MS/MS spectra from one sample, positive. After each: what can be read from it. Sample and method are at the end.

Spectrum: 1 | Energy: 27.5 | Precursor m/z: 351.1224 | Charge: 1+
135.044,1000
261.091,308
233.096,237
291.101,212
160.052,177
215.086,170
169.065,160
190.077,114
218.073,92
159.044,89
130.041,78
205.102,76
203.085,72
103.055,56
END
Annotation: Best ion formula, uncertain: C21H19O5+. Confidence 0.82.
Peak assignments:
- m/z 103.055 C8H7+
- m/z 135.044 C8H7O2+
- m/z 159.044 C10H7O2+
- m/z 160.052 C10H8O2+•
- m/z 169.065 C12H9O+
- m/z 190.077 C15H10+•
- m/z 203.085 C16H11+
- m/z 205.102 C16H13+
- m/z 215.086 C17H11+
- m/z 233.096 C17H13O+
- m/z 261.091 C18H13O2+ loss of C3H6O3
- m/z 291.101 C19H15O3+ loss of C2H4O2

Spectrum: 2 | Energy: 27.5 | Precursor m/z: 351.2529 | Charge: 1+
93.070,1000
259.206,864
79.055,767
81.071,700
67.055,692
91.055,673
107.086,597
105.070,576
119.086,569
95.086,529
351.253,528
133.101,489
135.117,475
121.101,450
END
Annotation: Ion formula C21H35O4+; adduct and structure open. Confidence 1.00.
Peak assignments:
- m/z 67.055 C5H7+
- m/z 79.055 C6H7+
- m/z 81.071 C6H9+
- m/z 91.055 C7H7+
- m/z 93.070 C7H9+
- m/z 95.086 C7H11+
- m/z 105.070 C8H9+
- m/z 107.086 C8H11+
- m/z 119.086 C9H11+
- m/z 121.101 C9H13+
- m/z 133.101 C10H13+
- m/z 135.117 C10H15+
- m/z 259.206 C18H27O+ loss of C3H8O3
- m/z 351.253 C21H35O4+ (precursor)

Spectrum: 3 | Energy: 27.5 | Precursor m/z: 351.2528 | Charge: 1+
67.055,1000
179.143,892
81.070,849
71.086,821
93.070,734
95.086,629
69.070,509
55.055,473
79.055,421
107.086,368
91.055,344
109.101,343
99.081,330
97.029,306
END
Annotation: Ion formula C21H35O4+; adduct and structure open. Confidence 1.00.
Peak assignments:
- m/z 55.055 C4H7+
- m/z 67.055 C5H7+
- m/z 69.070 C5H9+
- m/z 71.086 C5H11+
- m/z 79.055 C6H7+
- m/z 81.070 C6H9+
- m/z 91.055 C7H7+
- m/z 93.070 C7H9+
- m/z 95.086 C7H11+
- m/z 97.029 C5H5O2+
- m/z 99.081 C6H11O+
- m/z 107.086 C8H11+
- m/z 109.101 C8H13+
- m/z 179.143 C12H19O+

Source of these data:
Study organism: Ginkgo biloba
Mass spectrometer: Q Exactive
Data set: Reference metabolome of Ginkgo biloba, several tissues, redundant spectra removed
